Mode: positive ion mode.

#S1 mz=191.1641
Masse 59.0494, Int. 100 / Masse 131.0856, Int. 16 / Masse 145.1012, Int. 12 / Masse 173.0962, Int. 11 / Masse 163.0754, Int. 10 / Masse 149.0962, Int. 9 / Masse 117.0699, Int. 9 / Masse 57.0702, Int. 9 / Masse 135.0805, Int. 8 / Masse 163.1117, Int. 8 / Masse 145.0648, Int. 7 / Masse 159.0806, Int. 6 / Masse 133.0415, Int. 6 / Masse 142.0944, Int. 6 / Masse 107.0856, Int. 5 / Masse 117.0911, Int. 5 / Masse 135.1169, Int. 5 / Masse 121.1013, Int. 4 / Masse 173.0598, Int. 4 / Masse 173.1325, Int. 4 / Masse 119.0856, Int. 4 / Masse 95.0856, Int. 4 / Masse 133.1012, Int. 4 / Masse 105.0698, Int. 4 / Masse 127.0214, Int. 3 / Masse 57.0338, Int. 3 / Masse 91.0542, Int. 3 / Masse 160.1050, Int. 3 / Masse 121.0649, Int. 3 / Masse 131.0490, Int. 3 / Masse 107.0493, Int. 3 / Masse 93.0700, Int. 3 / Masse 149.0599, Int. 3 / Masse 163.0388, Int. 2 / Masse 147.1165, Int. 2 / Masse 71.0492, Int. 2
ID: Likely formula C10H22O3 ([M+H]+, ion C10H23O3+). tR 910 s.
Peaks:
  121.1013 = C9H13+ (CH10O3 lost)
  117.0911 = C6H13O2+ (C4H10O lost)
  107.0856 = C8H11+ (C2H12O3 lost)
  95.0856 = C7H11+ (C3H12O3 lost)
  59.0494 = C3H7O+
  57.0702 = C4H9+

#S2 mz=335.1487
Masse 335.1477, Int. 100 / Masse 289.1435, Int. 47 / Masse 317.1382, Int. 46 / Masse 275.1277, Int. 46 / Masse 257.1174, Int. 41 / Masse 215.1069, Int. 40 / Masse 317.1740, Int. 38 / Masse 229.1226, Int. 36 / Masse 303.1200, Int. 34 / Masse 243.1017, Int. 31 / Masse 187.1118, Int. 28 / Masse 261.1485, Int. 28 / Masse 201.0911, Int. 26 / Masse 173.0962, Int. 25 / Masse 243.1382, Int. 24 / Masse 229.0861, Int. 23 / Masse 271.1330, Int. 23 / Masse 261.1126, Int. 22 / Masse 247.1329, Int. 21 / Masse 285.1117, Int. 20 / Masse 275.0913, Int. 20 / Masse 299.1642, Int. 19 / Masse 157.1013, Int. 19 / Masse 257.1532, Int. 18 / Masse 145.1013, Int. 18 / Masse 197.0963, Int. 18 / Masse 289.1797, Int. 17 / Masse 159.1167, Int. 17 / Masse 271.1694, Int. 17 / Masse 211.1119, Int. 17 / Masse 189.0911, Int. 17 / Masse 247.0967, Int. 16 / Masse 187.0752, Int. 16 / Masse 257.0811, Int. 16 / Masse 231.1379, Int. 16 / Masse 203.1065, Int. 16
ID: The ion is C18H23O6+. tR 910 s.
Peaks:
  335.1477 = C18H23O6+ precursor
  317.1382 = C18H21O5+ (H2O lost)
  289.1435 = C17H21O4+ (CH2O2 lost)
  285.1117 = C17H17O4+ (CH6O2 lost)
  275.1277 = C16H19O4+ (C2H4O2 lost)
  275.0913 = C15H15O5+ (C3H8O lost)
  271.1330 = C17H19O3+ (CH2O2 + H2O lost)
  261.1485 = C16H21O3+ (C2H2O3 lost)
  261.1126 = C15H17O4+ (C3H6O2 lost)
  257.1532 = C17H21O2+ (CH2O4 lost)
  257.1174 = C16H17O3+ (C2H6O3 lost)
  257.0811 = C15H13O4+ (C3H10O2 lost)
  247.1329 = C15H19O3+ (C3H4O3 lost)
  247.0967 = C14H15O4+ (C4H8O2 lost)
  243.1382 = C16H19O2+ (C2H4O4 lost)
  243.1017 = C15H15O3+ (C3H8O3 lost)
  231.1379 = C15H19O2+
  229.1226 = C15H17O2+
  229.0861 = C14H13O3+
  215.1069 = C14H15O2+
  211.1119 = C15H15O+
  203.1065 = C13H15O2+
  201.0911 = C13H13O2+
  197.0963 = C14H13O+
  189.0911 = C12H13O2+
  187.1118 = C13H15O+
  187.0752 = C12H11O2+
  173.0962 = C12H13O+
  159.1167 = C12H15+
  157.1013 = C12H13+
  145.1013 = C11H13+

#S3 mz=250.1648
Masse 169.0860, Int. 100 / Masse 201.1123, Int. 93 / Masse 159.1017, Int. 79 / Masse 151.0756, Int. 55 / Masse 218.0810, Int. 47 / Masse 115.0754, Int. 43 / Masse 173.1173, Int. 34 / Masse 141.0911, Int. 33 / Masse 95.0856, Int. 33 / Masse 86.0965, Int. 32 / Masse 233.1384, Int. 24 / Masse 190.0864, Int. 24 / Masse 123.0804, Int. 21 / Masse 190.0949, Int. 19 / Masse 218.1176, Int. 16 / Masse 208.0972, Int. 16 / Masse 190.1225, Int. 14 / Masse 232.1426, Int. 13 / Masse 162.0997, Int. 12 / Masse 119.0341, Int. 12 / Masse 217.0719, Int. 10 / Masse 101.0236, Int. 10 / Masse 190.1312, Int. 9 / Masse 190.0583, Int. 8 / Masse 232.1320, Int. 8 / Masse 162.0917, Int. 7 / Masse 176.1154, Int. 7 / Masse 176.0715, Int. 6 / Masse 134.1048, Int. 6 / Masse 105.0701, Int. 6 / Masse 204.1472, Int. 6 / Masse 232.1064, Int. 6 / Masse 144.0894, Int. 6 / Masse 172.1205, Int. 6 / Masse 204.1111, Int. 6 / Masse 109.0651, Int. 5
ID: The ion is C11H24NO5+. tR 899 s.
Peaks:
  233.1384 = C11H21O5+ (NH3 lost)
  201.1123 = C10H17O4+ (CH7NO lost)
  173.1173 = C9H17O3+ (C2H7NO2 lost)
  169.0860 = C9H13O3+ (C2H11NO2 lost)
  162.0917 = C10H12NO+ (CH12O4 lost)
  159.1017 = C8H15O3+ (C3H9NO2 lost)
  151.0756 = C9H11O2+ (C2H13NO3 lost)
  141.0911 = C8H13O2+
  123.0804 = C8H11O+
  119.0341 = C4H7O4+
  115.0754 = C6H11O2+
  109.0651 = C7H9O+
  105.0701 = C8H9+
  101.0236 = C4H5O3+
  95.0856 = C7H11+

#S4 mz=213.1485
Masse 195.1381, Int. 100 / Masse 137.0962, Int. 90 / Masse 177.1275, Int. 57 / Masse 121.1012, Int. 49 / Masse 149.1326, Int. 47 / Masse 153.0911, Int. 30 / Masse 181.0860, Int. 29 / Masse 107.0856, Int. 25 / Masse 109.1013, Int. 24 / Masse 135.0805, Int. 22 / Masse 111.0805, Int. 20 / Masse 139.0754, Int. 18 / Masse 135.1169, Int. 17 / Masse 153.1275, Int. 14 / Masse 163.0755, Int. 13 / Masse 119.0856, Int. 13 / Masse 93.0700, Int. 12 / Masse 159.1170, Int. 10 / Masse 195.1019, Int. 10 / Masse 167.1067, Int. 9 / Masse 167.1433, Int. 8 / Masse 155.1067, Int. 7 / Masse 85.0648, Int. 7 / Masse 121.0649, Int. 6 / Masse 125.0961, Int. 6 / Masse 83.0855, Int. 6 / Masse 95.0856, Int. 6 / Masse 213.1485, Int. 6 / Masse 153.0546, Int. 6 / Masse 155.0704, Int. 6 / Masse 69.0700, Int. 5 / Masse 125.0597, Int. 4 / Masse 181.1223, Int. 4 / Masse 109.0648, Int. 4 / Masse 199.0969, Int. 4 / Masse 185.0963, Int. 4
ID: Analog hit: gamma-Decalactone | CCCCCCC1CCC(=O)O1 | [M+H]+ | delta +42.0106 | +C2H2O. Formula C12H20O3, [M+H]+. The link is tentative. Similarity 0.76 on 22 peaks. tR 900 s.
Peaks:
  213.1485 = C12H21O3+ precursor
  195.1381 = C12H19O2+ (H2O lost)
  177.1275 = C12H17O+ (2 H2O lost)
  167.1067 = C10H15O2+ (C2H6O lost)
  155.1067 = C9H15O2+ (C3H6O lost)
  153.1275 = C10H17O+ (C2H4O2 lost)
  153.0911 = C9H13O2+ (C3H8O lost)
  139.0754 = C8H11O2+ (C4H10O lost)
  137.0962 = C9H13O+ (C3H8O2 lost)
  135.1169 = C10H15+ (C2H6O3 lost)
  135.0805 = C9H11O+ (C3H10O2 lost)
  125.0961 = C8H13O+ (C4H8O2 lost)
  125.0597 = C7H9O2+ (C5H12O lost)
  119.0856 = C9H11+ (C3H10O3 lost)
  111.0805 = C7H11O+
  109.1013 = C8H13+
  109.0648 = C7H9O+
  107.0856 = C8H11+
  95.0856 = C7H11+
  93.0700 = C7H9+
  85.0648 = C5H9O+
  83.0855 = C6H11+
  69.0700 = C5H9+

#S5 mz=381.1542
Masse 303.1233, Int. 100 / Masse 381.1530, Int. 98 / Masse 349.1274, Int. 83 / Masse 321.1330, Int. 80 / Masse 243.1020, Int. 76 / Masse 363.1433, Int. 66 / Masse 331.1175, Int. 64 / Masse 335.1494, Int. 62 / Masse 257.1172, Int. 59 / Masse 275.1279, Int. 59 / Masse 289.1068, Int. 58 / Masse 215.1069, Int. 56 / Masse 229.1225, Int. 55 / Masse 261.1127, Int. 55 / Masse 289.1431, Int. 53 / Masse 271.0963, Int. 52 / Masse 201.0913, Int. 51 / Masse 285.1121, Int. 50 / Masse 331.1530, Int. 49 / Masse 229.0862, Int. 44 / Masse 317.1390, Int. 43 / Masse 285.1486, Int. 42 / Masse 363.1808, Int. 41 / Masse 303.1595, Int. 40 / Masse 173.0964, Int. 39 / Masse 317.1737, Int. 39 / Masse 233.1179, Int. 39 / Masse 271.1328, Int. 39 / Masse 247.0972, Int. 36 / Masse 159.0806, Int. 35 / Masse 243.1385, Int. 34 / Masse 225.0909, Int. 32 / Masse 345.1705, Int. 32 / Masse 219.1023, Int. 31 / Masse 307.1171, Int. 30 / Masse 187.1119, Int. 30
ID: Likely formula C19H24O8 ([M+H]+, ion C19H25O8+). tR 899 s.
Peaks:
  381.1530 = C19H25O8+ precursor
  363.1433 = C19H23O7+ (H2O lost)
  349.1274 = C18H21O7+ (CH4O lost)
  335.1494 = C18H23O6+ (CH2O2 lost)
  331.1175 = C18H19O6+ (CH6O2 lost)
  321.1330 = C17H21O6+ (C2H4O2 lost)
  317.1390 = C18H21O5+ (CH2O2 + H2O lost)
  307.1171 = C16H19O6+ (C3H6O2 lost)
  303.1595 = C18H23O4+ (CH2O4 lost)
  303.1233 = C17H19O5+ (C2H6O3 lost)
  289.1431 = C17H21O4+ (C2H4O4 lost)
  289.1068 = C16H17O5+ (C3H8O3 lost)
  285.1486 = C18H21O3+ (CH4O5 lost)
  285.1121 = C17H17O4+ (C2H8O4 lost)
  275.1279 = C16H19O4+
  271.1328 = C17H19O3+
  271.0963 = C16H15O4+
  261.1127 = C15H17O4+
  257.1172 = C16H17O3+
  247.0972 = C14H15O4+
  243.1385 = C16H19O2+
  243.1020 = C15H15O3+
  233.1179 = C14H17O3+
  229.1225 = C15H17O2+
  229.0862 = C14H13O3+
  219.1023 = C13H15O3+
  215.1069 = C14H15O2+
  201.0913 = C13H13O2+
  187.1119 = C13H15O+
  173.0964 = C12H13O+
  159.0806 = C11H11O+

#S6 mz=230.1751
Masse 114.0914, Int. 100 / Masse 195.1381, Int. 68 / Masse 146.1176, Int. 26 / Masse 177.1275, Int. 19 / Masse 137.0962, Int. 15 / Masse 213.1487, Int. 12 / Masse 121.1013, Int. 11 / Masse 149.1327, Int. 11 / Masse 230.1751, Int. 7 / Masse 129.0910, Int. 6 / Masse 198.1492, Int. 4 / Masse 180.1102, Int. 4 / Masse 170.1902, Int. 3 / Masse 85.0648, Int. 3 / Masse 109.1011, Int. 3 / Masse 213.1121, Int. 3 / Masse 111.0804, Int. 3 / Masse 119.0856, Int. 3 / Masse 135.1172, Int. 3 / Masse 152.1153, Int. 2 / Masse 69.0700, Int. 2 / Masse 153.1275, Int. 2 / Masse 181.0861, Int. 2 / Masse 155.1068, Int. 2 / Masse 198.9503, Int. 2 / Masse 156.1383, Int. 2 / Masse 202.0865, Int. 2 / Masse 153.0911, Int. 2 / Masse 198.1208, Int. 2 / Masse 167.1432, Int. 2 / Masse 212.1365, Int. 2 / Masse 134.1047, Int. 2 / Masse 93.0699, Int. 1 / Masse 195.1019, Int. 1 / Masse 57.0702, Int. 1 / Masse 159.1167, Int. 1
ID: The ion is C12H24NO3+. tR 900 s.
Peaks:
  230.1751 = C12H24NO3+ precursor
  213.1487 = C12H21O3+ (NH3 lost)
  195.1381 = C12H19O2+ (H2O + NH3 lost)
  177.1275 = C12H17O+ (2 H2O + NH3 lost)
  149.1327 = C11H17+ (CH7NO3 lost)
  146.1176 = C7H16NO2+ (C5H8O lost)
  137.0962 = C9H13O+ (C3H11NO2 lost)
  129.0910 = C7H13O2+
  121.1013 = C9H13+
  114.0914 = C6H12NO+

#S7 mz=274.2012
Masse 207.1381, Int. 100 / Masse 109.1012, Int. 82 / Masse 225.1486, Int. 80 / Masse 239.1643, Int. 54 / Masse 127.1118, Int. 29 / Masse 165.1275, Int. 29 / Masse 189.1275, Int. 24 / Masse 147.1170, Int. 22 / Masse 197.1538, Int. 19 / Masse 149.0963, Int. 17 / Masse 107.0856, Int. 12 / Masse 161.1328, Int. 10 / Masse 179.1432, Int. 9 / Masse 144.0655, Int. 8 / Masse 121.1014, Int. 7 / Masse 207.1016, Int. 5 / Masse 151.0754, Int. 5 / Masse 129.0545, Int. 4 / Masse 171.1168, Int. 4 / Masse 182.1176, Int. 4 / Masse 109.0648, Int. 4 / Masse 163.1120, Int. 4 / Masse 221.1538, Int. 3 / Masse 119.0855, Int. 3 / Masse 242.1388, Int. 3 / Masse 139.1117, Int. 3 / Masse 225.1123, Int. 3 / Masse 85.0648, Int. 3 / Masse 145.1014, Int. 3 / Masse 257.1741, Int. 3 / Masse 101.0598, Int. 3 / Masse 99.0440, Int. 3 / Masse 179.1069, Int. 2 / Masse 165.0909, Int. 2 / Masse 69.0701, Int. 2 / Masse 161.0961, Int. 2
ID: The ion is C14H28NO4+. tR 905 s.
Peaks:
  239.1643 = C14H23O3+ (H2O + NH3 lost)
  225.1486 = C13H21O3+ (CH7NO lost)
  207.1381 = C13H19O2+ (CH9NO2 lost)
  197.1538 = C12H21O2+ (C2H7NO2 lost)
  189.1275 = C13H17O+ (CH11NO3 lost)
  179.1432 = C12H19O+ (C2H9NO3 lost)
  171.1168 = C13H15+
  165.1275 = C11H17O+
  161.1328 = C12H17+
  149.0963 = C10H13O+
  147.1170 = C11H15+
  129.0545 = C6H9O3+
  127.1118 = C8H15O+
  121.1014 = C9H13+
  109.1012 = C8H13+
  107.0856 = C8H11+

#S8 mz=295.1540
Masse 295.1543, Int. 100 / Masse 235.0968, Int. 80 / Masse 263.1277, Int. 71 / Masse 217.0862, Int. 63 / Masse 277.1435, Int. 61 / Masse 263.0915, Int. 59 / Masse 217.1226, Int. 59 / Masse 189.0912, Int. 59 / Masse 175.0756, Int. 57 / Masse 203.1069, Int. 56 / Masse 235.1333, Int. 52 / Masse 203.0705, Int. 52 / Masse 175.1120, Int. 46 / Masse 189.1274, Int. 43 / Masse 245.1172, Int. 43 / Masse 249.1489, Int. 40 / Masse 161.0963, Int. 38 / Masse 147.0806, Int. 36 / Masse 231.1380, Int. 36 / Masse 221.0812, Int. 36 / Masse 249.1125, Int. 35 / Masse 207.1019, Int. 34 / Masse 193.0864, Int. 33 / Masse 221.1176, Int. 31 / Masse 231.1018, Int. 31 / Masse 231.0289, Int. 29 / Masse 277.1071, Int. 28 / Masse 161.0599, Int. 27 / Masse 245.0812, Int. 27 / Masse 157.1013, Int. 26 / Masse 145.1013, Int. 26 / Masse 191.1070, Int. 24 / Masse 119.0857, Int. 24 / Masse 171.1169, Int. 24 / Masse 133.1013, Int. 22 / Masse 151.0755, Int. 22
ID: The ion is C16H23O5+. tR 905 s.
Peaks:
  295.1543 = C16H23O5+ precursor
  277.1435 = C16H21O4+ (H2O lost)
  263.1277 = C15H19O4+ (CH4O lost)
  249.1489 = C15H21O3+ (CH2O2 lost)
  249.1125 = C14H17O4+ (C2H6O lost)
  245.1172 = C15H17O3+ (CH6O2 lost)
  235.1333 = C14H19O3+ (C2H4O2 lost)
  235.0968 = C13H15O4+ (C3H8O lost)
  231.1380 = C15H19O2+ (CH2O2 + H2O lost)
  231.1018 = C14H15O3+ (C2H8O2 lost)
  221.1176 = C13H17O3+ (C3H6O2 lost)
  221.0812 = C12H13O4+ (C4H10O lost)
  217.1226 = C14H17O2+ (C2H6O3 lost)
  217.0862 = C13H13O3+ (C3H10O2 lost)
  207.1019 = C12H15O3+ (C4H8O2 lost)
  203.1069 = C13H15O2+ (C3H8O3 lost)
  193.0864 = C11H13O3+
  191.1070 = C12H15O2+
  189.1274 = C13H17O+
  189.0912 = C12H13O2+
  175.1120 = C12H15O+
  175.0756 = C11H11O2+
  171.1169 = C13H15+
  161.0963 = C11H13O+
  161.0599 = C10H9O2+
  157.1013 = C12H13+
  151.0755 = C9H11O2+
  147.0806 = C10H11O+
  145.1013 = C11H13+
  133.1013 = C10H13+
  119.0857 = C9H11+

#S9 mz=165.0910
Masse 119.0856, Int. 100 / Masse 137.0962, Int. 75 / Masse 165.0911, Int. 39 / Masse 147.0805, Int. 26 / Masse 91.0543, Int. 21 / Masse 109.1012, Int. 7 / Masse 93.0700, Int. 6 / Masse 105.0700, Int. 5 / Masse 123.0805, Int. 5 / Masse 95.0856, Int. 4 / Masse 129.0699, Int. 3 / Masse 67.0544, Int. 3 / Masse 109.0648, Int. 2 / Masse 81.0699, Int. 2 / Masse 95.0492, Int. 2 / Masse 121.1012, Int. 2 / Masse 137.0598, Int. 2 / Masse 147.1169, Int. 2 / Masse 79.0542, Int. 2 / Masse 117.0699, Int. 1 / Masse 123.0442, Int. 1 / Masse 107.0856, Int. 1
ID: The ion is C10H13O2+. tR 909 s.
Peaks:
  165.0911 = C10H13O2+ precursor
  147.0805 = C10H11O+ (H2O lost)
  137.0962 = C9H13O+ (CO lost)
  123.0805 = C8H11O+ (C2H2O lost)
  119.0856 = C9H11+ (CH2O2 lost)
  109.1012 = C8H13+ (C2O2 lost)
  105.0700 = C8H9+ (C2H4O2 lost)
  93.0700 = C7H9+ (C3H4O2 lost)
  91.0543 = C7H7+ (C3H6O2 lost)

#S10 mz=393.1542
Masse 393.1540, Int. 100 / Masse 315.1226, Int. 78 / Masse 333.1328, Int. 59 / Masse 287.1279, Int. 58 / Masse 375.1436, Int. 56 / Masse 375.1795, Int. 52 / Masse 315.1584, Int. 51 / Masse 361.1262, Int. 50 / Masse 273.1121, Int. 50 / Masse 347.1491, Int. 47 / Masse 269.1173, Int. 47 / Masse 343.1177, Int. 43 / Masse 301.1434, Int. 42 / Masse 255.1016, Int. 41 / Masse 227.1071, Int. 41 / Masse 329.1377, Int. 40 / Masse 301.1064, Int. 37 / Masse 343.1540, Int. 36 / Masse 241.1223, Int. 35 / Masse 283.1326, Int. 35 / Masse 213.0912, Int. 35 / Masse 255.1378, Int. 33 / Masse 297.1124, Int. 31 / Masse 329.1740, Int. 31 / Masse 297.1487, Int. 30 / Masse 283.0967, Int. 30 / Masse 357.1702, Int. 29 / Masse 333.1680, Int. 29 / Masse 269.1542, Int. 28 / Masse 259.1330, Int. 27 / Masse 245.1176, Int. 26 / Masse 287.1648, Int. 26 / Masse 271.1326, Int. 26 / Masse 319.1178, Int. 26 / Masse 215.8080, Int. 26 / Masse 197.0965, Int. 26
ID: Likely formula C20H24O8 ([M+H]+, ion C20H25O8+). tR 902 s.
Peaks:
  393.1540 = C20H25O8+ precursor
  375.1436 = C20H23O7+ (H2O lost)
  347.1491 = C19H23O6+ (CH2O2 lost)
  343.1177 = C19H19O6+ (CH6O2 lost)
  333.1328 = C18H21O6+ (C2H4O2 lost)
  329.1377 = C19H21O5+ (CH2O2 + H2O lost)
  319.1178 = C17H19O6+ (C3H6O2 lost)
  315.1584 = C19H23O4+ (CH2O4 lost)
  315.1226 = C18H19O5+ (C2H6O3 lost)
  301.1434 = C18H21O4+ (C2H4O4 lost)
  301.1064 = C17H17O5+ (C3H8O3 lost)
  297.1487 = C19H21O3+ (CH4O5 lost)
  297.1124 = C18H17O4+ (C2H8O4 lost)
  287.1648 = C18H23O3+
  287.1279 = C17H19O4+
  283.1326 = C18H19O3+
  283.0967 = C17H15O4+
  273.1121 = C16H17O4+
  271.1326 = C17H19O3+
  269.1542 = C18H21O2+
  269.1173 = C17H17O3+
  259.1330 = C16H19O3+
  255.1378 = C17H19O2+
  255.1016 = C16H15O3+
  245.1176 = C15H17O3+
  241.1223 = C16H17O2+
  227.1071 = C15H15O2+
  213.0912 = C14H13O2+
  197.0965 = C14H13O+

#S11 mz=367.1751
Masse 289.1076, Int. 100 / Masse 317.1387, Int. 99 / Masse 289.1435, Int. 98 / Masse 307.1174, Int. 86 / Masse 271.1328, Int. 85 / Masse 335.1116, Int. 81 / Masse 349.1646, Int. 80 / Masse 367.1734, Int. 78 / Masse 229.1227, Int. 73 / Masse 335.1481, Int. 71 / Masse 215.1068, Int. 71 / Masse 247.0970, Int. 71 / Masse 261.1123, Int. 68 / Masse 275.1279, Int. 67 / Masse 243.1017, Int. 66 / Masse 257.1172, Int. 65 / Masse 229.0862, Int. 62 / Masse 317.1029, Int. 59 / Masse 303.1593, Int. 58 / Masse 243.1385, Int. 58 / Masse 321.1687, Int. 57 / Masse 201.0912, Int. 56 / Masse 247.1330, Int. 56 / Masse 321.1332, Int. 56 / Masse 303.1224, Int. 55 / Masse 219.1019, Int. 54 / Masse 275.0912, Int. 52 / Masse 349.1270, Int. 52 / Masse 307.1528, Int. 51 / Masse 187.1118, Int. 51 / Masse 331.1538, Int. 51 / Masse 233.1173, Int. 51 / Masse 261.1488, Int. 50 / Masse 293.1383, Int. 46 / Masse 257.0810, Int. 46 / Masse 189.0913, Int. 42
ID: Likely formula C19H26O7 ([M+H]+, ion C19H27O7+). tR 900 s.
Peaks:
  367.1734 = C19H27O7+ precursor
  349.1646 = C19H25O6+ (H2O lost)
  331.1538 = C19H23O5+ (2 H2O lost)
  321.1332 = C17H21O6+ (C2H6O lost)
  317.1387 = C18H21O5+ (CH6O2 lost)
  307.1174 = C16H19O6+ (C3H8O lost)
  303.1593 = C18H23O4+ (CH2O2 + H2O lost)
  303.1224 = C17H19O5+ (C2H8O2 lost)
  293.1383 = C16H21O5+ (C3H6O2 lost)
  289.1435 = C17H21O4+ (C2H6O3 lost)
  289.1076 = C16H17O5+ (C3H10O2 lost)
  275.1279 = C16H19O4+ (C3H8O3 lost)
  271.1328 = C17H19O3+ (C2H8O4 lost)
  261.1488 = C16H21O3+
  261.1123 = C15H17O4+
  257.1172 = C16H17O3+
  247.1330 = C15H19O3+
  247.0970 = C14H15O4+
  243.1385 = C16H19O2+
  233.1173 = C14H17O3+
  229.1227 = C15H17O2+
  219.1019 = C13H15O3+
  215.1068 = C14H15O2+
  201.0912 = C13H13O2+
  189.0913 = C12H13O2+
  187.1118 = C13H15O+

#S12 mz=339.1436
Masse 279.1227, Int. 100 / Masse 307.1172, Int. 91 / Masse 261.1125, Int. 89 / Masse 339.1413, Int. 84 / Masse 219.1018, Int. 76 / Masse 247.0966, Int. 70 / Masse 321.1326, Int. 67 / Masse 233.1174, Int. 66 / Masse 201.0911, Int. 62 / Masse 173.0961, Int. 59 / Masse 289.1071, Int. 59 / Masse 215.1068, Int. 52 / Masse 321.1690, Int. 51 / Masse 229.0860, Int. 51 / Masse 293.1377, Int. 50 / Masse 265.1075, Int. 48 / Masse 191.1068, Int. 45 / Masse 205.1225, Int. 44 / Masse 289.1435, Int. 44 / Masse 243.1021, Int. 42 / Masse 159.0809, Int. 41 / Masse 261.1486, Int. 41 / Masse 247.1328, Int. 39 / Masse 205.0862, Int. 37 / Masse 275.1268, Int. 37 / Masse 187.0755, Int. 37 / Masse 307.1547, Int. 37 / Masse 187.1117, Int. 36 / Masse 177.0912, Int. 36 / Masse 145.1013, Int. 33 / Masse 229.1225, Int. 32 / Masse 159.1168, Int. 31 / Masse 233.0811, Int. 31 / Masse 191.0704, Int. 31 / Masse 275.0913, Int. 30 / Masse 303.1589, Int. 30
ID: Unknown. tR 913 s.

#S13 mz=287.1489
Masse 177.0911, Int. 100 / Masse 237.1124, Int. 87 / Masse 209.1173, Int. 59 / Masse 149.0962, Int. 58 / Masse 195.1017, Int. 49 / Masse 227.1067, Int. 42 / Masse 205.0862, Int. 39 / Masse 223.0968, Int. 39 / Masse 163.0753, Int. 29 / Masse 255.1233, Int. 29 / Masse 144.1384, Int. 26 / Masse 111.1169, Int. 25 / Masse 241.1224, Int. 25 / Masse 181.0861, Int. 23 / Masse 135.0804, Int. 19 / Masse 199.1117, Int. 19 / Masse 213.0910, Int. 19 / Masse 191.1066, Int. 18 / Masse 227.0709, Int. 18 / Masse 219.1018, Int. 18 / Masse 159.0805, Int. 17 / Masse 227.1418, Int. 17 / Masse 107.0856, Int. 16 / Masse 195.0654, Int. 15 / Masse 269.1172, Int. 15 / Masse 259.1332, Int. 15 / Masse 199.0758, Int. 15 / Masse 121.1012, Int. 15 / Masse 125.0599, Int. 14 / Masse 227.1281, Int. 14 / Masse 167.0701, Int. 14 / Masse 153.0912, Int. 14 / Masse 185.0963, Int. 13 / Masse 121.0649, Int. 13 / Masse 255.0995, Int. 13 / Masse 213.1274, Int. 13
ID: Likely formula C14H22O6 ([M+H]+, ion C14H23O6+). tR 911 s.
Peaks:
  255.1233 = C13H19O5+ (CH4O lost)
  237.1124 = C13H17O4+ (CH6O2 lost)
  227.1281 = C12H19O4+ (C2H4O2 lost)
  223.0968 = C12H15O4+ (C2H8O2 lost)
  219.1018 = C13H15O3+ (CH8O3 lost)
  209.1173 = C12H17O3+ (C2H6O3 lost)
  205.0862 = C12H13O3+ (C2H10O3 lost)
  199.0758 = C13H11O2+ (CH12O4 lost)
  195.1017 = C11H15O3+ (C3H8O3 lost)
  191.1066 = C12H15O2+ (C2H8O4 lost)
  185.0963 = C13H13O+
  181.0861 = C10H13O3+
  177.0911 = C11H13O2+
  167.0701 = C9H11O3+
  159.0805 = C11H11O+
  153.0912 = C9H13O2+
  149.0962 = C10H13O+
  135.0804 = C9H11O+
  125.0599 = C7H9O2+
  121.1012 = C9H13+
  121.0649 = C8H9O+
  111.1169 = C8H15+
  107.0856 = C8H11+

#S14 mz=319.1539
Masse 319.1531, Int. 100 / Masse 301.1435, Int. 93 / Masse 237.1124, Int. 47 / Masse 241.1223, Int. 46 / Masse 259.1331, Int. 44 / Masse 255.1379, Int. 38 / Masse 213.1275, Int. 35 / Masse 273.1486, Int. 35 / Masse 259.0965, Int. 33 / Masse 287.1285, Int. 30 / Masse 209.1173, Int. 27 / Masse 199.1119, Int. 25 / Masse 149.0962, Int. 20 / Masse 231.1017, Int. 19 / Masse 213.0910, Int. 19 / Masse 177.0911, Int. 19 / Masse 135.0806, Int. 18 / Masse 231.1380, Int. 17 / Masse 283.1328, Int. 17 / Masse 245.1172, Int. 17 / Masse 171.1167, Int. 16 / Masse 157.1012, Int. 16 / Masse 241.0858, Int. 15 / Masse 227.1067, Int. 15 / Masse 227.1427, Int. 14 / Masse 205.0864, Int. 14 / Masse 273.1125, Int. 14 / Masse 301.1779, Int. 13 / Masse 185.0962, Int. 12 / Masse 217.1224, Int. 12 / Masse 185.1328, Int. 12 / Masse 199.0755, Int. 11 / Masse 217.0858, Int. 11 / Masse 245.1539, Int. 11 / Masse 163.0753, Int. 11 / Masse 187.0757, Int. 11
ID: The ion is C18H23O5+. tR 915 s.
Peaks:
  319.1531 = C18H23O5+ precursor
  301.1435 = C18H21O4+ (H2O lost)
  287.1285 = C17H19O4+ (CH4O lost)
  283.1328 = C18H19O3+ (2 H2O lost)
  273.1486 = C17H21O3+ (CH2O2 lost)
  273.1125 = C16H17O4+ (C2H6O lost)
  259.1331 = C16H19O3+ (C2H4O2 lost)
  259.0965 = C15H15O4+ (C3H8O lost)
  255.1379 = C17H19O2+ (CH2O2 + H2O lost)
  245.1539 = C16H21O2+ (C2H2O3 lost)
  245.1172 = C15H17O3+ (C3H6O2 lost)
  241.1223 = C16H17O2+ (C2H6O3 lost)
  241.0858 = C15H13O3+ (C3H10O2 lost)
  237.1124 = C13H17O4+ (C5H6O lost)
  231.1380 = C15H19O2+ (C3H4O3 lost)
  231.1017 = C14H15O3+ (C4H8O2 lost)
  227.1427 = C16H19O+ (C2H4O4 lost)
  227.1067 = C15H15O2+ (C3H8O3 lost)
  217.1224 = C14H17O2+
  217.0858 = C13H13O3+
  213.1275 = C15H17O+
  213.0910 = C14H13O2+
  209.1173 = C12H17O3+
  205.0864 = C12H13O3+
  199.1119 = C14H15O+
  199.0755 = C13H11O2+
  187.0757 = C12H11O2+
  185.1328 = C14H17+
  185.0962 = C13H13O+
  177.0911 = C11H13O2+
  171.1167 = C13H15+
  163.0753 = C10H11O2+
  157.1012 = C12H13+
  149.0962 = C10H13O+
  135.0806 = C9H11O+

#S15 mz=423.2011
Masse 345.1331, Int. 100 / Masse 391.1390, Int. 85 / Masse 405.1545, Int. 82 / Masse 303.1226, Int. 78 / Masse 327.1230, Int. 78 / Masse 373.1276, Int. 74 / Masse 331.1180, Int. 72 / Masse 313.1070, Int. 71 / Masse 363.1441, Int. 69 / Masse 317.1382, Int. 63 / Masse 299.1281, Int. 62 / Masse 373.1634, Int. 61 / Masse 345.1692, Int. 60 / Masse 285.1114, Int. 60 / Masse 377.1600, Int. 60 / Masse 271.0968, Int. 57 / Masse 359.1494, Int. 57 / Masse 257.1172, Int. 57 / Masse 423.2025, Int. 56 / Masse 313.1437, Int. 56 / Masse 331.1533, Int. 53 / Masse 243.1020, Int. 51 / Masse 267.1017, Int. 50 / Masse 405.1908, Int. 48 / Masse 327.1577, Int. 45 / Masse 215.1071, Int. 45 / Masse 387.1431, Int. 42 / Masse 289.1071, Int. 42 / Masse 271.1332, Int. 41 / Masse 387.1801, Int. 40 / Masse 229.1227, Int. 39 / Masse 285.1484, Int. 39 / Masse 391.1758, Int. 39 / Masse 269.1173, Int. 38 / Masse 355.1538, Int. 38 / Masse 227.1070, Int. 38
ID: Likely formula C22H30O8 ([M+H]+, ion C22H31O8+). tR 908 s.
Peaks:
  423.2025 = C22H31O8+ precursor
  405.1908 = C22H29O7+ (H2O lost)
  391.1758 = C21H27O7+ (CH4O lost)
  387.1801 = C22H27O6+ (2 H2O lost)
  377.1600 = C20H25O7+ (C2H6O lost)
  363.1441 = C19H23O7+ (C3H8O lost)
  359.1494 = C20H23O6+ (C2H8O2 lost)
  355.1538 = C21H23O5+ (CH8O3 lost)
  345.1692 = C20H25O5+ (C2H6O3 lost)
  345.1331 = C19H21O6+ (C3H10O2 lost)
  331.1533 = C19H23O5+ (C3H8O3 lost)
  327.1230 = C19H19O5+ (C3H12O3 lost)
  317.1382 = C18H21O5+
  313.1437 = C19H21O4+
  303.1226 = C17H19O5+
  289.1071 = C16H17O5+
  285.1484 = C18H21O3+
  271.1332 = C17H19O3+
  257.1172 = C16H17O3+
  243.1020 = C15H15O3+
  229.1227 = C15H17O2+
  227.1070 = C15H15O2+
  215.1071 = C14H15O2+

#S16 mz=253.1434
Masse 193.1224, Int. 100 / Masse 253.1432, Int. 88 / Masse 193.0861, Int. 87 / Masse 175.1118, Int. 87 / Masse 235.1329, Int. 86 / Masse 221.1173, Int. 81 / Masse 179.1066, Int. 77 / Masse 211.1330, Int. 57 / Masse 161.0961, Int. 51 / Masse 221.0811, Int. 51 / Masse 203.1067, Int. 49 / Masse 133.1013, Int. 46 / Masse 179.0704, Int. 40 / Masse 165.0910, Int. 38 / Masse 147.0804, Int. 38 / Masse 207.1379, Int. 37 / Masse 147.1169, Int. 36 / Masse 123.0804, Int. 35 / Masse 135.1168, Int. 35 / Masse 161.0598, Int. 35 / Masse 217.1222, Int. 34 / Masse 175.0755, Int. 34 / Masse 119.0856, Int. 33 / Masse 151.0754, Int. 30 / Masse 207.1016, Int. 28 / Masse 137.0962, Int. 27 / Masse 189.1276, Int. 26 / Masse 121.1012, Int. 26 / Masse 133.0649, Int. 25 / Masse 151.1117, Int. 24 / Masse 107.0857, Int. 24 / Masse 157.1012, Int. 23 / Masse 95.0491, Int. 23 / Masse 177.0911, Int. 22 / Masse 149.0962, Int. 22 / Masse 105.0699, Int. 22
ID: Likely formula C14H20O4 ([M+H]+, ion C14H21O4+). tR 902 s.
Peaks:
  253.1432 = C14H21O4+ precursor
  235.1329 = C14H19O3+ (H2O lost)
  221.1173 = C13H17O3+ (CH4O lost)
  217.1222 = C14H17O2+ (2 H2O lost)
  211.1330 = C12H19O3+ (C2H2O lost)
  207.1379 = C13H19O2+ (CH2O2 lost)
  207.1016 = C12H15O3+ (C2H6O lost)
  203.1067 = C13H15O2+ (CH6O2 lost)
  193.1224 = C12H17O2+ (C2H4O2 lost)
  193.0861 = C11H13O3+ (C3H8O lost)
  189.1276 = C13H17O+ (CH2O2 + H2O lost)
  179.1066 = C11H15O2+ (C3H6O2 lost)
  179.0704 = C10H11O3+ (C4H10O lost)
  177.0911 = C11H13O2+ (C3H8O2 lost)
  175.1118 = C12H15O+ (C2H6O3 lost)
  175.0755 = C11H11O2+ (C3H10O2 lost)
  165.0910 = C10H13O2+ (C4H8O2 lost)
  161.0961 = C11H13O+ (C3H8O3 lost)
  157.1012 = C12H13+ (C2H8O4 lost)
  151.1117 = C10H15O+
  151.0754 = C9H11O2+
  149.0962 = C10H13O+
  147.1169 = C11H15+
  147.0804 = C10H11O+
  137.0962 = C9H13O+
  135.1168 = C10H15+
  133.1013 = C10H13+
  133.0649 = C9H9O+
  123.0804 = C8H11O+
  121.1012 = C9H13+
  119.0856 = C9H11+
  107.0857 = C8H11+
  105.0699 = C8H9+
  95.0491 = C6H7O+

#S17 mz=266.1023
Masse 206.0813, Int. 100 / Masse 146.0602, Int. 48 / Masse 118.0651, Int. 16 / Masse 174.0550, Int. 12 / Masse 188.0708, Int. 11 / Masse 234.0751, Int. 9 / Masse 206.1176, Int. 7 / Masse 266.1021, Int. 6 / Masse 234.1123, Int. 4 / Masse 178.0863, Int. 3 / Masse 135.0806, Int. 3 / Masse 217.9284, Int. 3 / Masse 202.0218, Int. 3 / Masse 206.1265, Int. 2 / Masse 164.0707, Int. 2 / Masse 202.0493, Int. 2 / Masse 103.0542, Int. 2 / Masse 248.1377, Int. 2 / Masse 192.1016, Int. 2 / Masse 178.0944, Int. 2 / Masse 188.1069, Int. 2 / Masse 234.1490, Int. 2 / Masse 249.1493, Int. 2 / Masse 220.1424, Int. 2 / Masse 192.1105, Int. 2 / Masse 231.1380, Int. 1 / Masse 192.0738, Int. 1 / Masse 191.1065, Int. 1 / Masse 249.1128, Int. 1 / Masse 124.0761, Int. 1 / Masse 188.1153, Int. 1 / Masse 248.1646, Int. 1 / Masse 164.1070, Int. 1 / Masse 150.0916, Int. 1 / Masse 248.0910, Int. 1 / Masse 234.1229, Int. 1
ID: Likely formula C13H15NO5 ([M+H]+, ion C13H16NO5+). Likely class: Carboxylic acids and derivatives. tR 913 s.
Possible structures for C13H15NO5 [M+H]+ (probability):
  COC(=O)C(=O)NC(Cc1ccccc1)C(=O)OC (0.33)
  something else (0.67)
Peaks:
  266.1021 = C13H16NO5+ precursor
  206.0813 = C11H12NO3+ (C2H4O2 lost)
  188.0708 = C11H10NO2+ (C2H6O3 lost)
  174.0550 = C10H8NO2+ (C3H8O3 lost)
  146.0602 = C9H8NO+
  118.0651 = C8H8N+

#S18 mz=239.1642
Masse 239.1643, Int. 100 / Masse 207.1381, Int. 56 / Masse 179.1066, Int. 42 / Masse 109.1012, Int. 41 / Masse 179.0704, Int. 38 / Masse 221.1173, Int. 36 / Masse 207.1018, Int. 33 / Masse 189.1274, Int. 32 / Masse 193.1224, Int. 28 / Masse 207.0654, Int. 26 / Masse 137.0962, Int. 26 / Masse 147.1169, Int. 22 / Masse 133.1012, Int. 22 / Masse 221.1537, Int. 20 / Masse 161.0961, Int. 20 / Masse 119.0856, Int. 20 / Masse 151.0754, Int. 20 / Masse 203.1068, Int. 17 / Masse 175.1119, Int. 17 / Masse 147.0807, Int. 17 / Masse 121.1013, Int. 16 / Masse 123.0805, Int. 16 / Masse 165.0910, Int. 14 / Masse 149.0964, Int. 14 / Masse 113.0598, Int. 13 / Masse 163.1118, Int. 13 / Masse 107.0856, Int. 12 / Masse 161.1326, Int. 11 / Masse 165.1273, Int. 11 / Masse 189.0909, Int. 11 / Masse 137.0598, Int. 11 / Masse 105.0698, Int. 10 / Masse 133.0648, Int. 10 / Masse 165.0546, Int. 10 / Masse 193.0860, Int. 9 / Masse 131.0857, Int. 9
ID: The ion is C14H23O3+. tR 909 s.
Peaks:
  239.1643 = C14H23O3+ precursor
  221.1537 = C14H21O2+ (H2O lost)
  207.1381 = C13H19O2+ (CH4O lost)
  193.1224 = C12H17O2+ (C2H6O lost)
  189.1274 = C13H17O+ (CH6O2 lost)
  179.1066 = C11H15O2+ (C3H8O lost)
  175.1119 = C12H15O+ (C2H8O2 lost)
  165.1273 = C11H17O+ (C3H6O2 lost)
  165.0910 = C10H13O2+ (C4H10O lost)
  163.1118 = C11H15O+ (C3H8O2 lost)
  161.1326 = C12H17+ (C2H6O3 lost)
  161.0961 = C11H13O+ (C3H10O2 lost)
  151.0754 = C9H11O2+ (C5H12O lost)
  149.0964 = C10H13O+ (C4H10O2 lost)
  147.1169 = C11H15+ (C3H8O3 lost)
  137.0962 = C9H13O+
  137.0598 = C8H9O2+
  133.1012 = C10H13+
  131.0857 = C10H11+
  123.0805 = C8H11O+
  121.1013 = C9H13+
  119.0856 = C9H11+
  113.0598 = C6H9O2+
  109.1012 = C8H13+
  107.0856 = C8H11+
  105.0698 = C8H9+

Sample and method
Listed for the study as a whole: Synechococcus, environmental samples
Mass spectrometer: Q Exactive HF
Preparation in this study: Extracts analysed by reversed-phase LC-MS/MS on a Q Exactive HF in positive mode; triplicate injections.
Method: positive mode LC-MS/MS, Q Exactive HF
Study: DOM Interlab-LCMS 2021 - Lab24
Repository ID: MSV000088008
